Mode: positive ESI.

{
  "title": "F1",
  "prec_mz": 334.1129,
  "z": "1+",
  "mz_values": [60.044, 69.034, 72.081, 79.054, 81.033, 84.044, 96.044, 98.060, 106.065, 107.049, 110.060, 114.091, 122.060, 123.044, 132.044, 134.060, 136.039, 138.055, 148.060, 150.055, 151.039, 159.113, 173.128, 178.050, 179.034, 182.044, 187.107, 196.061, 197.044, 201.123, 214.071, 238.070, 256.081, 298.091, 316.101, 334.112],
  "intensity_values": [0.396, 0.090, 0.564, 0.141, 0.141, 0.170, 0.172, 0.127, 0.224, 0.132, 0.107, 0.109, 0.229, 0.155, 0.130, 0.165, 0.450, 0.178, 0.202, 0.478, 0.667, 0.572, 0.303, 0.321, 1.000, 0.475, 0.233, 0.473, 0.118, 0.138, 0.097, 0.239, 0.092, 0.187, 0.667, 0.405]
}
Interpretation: Composition C13H20NO9+; not identified further. Elutes at 1.1 min.
Peaks:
- 60.044 C2H6NO+
- 69.034 C4H5O+
- 72.081 C4H10N+
- 79.054 C6H7+
- 81.033 C5H5O+
- 84.044 C4H6NO+
- 96.044 C5H6NO+
- 98.060 C5H8NO+
- 106.065 C7H8N+
- 107.049 C7H7O+
- 110.060 C6H8NO+
- 114.091 C6H12NO+
- 122.060 C7H8NO+
- 123.044 C7H7O2+
- 132.044 C8H6NO+
- 134.060 C8H8NO+
- 136.039 C7H6NO2+
- 138.055 C7H8NO2+
- 148.060 C5H10NO4+
- 150.055 C8H8NO2+
- 151.039 C8H7O3+
- 178.050 C9H8NO3+
- 179.034 C9H7O4+
- 182.044 C8H8NO4+
- 196.061 C9H10NO4+
- 197.044 C9H9O5+
- 214.071 C9H12NO5+
- 238.070 C11H12NO5+ (C2H8O4 lost)
- 256.081 C11H14NO6+ (C2H6O3 lost)
- 298.091 C13H16NO7+ (2 H2O lost)
- 316.101 C13H18NO8+ (H2O lost)
- 334.112 precursor

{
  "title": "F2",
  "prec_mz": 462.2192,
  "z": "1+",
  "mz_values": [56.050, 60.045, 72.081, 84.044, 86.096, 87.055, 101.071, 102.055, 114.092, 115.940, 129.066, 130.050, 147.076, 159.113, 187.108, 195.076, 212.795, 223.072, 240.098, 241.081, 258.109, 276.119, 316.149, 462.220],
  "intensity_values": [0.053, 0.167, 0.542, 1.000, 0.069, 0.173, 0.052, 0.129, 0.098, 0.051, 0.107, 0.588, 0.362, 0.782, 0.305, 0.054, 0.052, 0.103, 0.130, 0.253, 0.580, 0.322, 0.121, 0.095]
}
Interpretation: Ion C18H32N5O9+, likely [M+H]+ of C18H31N5O9; structure open. Elutes at 1.1 min.
Possible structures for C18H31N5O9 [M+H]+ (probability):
- CC(C)C(NC(=O)C(N)CO)C(=O)NC(CCC(=O)O)C(=O)NC(CCC(N)=O)C(=O)O (in silico) 13%
- none of these 87%
Peaks:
- 56.050 C3H6N+
- 60.045 C2H6NO+
- 72.081 C4H10N+
- 84.044 C4H6NO+
- 86.096 C5H12N+
- 87.055 C3H7N2O+
- 101.071 C4H9N2O+
- 102.055 C4H8NO2+
- 114.092 C6H12NO+
- 129.066 C5H9N2O2+
- 130.050 C5H8NO3+
- 147.076 C5H11N2O3+
- 159.113 C7H15N2O2+
- 187.108 C8H15N2O3+
- 195.076 C9H11N2O3+
- 223.072 C10H11N2O4+
- 240.098 C10H14N3O4+
- 241.081 C10H13N2O5+
- 258.109 C10H16N3O5+
- 276.119 C10H18N3O6+
- 462.220 precursor

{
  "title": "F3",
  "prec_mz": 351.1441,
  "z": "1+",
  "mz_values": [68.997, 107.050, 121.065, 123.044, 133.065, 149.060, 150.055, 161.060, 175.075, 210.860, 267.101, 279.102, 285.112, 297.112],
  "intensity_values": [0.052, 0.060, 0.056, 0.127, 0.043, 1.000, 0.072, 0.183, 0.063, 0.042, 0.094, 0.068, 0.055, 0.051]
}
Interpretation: Ion C18H23O7+, likely [M+H]+ of C18H22O7; structure open. Elutes at 3.0 min.
Peaks:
- 68.997 C3HO2+
- 107.050 C7H7O+
- 121.065 C8H9O+
- 123.044 C7H7O2+
- 133.065 C9H9O+
- 149.060 C9H9O2+
- 161.060 C10H9O2+
- 175.075 C11H11O2+
- 267.101 C17H15O3+ (CH8O4 lost)
- 279.102 C18H15O3+ (H8O4 lost)
- 285.112 C17H17O4+ (CH6O3 lost)
- 297.112 C18H17O4+ (3 H2O lost)

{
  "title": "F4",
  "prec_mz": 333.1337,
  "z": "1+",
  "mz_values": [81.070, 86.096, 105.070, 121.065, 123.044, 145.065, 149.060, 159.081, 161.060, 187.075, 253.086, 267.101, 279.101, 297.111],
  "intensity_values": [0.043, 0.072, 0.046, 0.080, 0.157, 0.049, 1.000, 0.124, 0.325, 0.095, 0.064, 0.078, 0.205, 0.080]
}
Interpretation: Composition C18H21O6+; not identified further. Elutes at 3.0 min.
Peaks:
- 81.070 C6H9+
- 105.070 C8H9+
- 121.065 C8H9O+
- 123.044 C7H7O2+
- 145.065 C10H9O+
- 149.060 C9H9O2+
- 159.081 C11H11O+
- 161.060 C10H9O2+
- 187.075 C12H11O2+
- 253.086 C16H13O3+ (C2H8O3 lost)
- 267.101 C17H15O3+ (CH6O3 lost)
- 279.101 C18H15O3+ (3 H2O lost)
- 297.111 C18H17O4+ (2 H2O lost)

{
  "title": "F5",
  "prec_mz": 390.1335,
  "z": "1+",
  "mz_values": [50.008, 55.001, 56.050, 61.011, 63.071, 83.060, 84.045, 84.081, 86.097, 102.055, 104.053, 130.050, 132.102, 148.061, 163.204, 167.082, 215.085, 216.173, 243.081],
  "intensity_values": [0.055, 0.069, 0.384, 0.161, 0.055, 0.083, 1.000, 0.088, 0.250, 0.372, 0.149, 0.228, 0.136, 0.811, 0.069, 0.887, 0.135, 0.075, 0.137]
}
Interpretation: Composition C15H24N3O7S+; not identified further. Likely class: Polypeptides. Elutes at 3.3 min.
Possible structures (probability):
- Glu-Met-Glu, CSCCC(NC(=O)C(N)CCC(=O)O)C(=O)NC(CCC(=O)O)C(=O)O as [M+H-H2O]+ 24%
- CSCCC(NC(=O)C1CCC(=O)N1)C(=O)NC(CCC(=O)O)C(=O)O as [M+H]+ (in silico) 13%
- none of these 63%
Peaks:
- 56.050 C3H6N+
- 61.011 C2H5S+
- 83.060 C4H7N2+
- 84.045 C4H6NO+
- 84.081 C5H10N+
- 86.097 C5H12N+
- 102.055 C4H8NO2+
- 104.053 C4H10NS+
- 130.050 C5H8NO3+
- 132.102 C6H14NO2+
- 148.061 C5H10NO4+
- 167.082 C8H11N2O2+
- 215.085 C9H15N2O2S+
- 243.081 C10H15N2O3S+

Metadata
Source: Mus musculus
Instrument: Q Exactive
Study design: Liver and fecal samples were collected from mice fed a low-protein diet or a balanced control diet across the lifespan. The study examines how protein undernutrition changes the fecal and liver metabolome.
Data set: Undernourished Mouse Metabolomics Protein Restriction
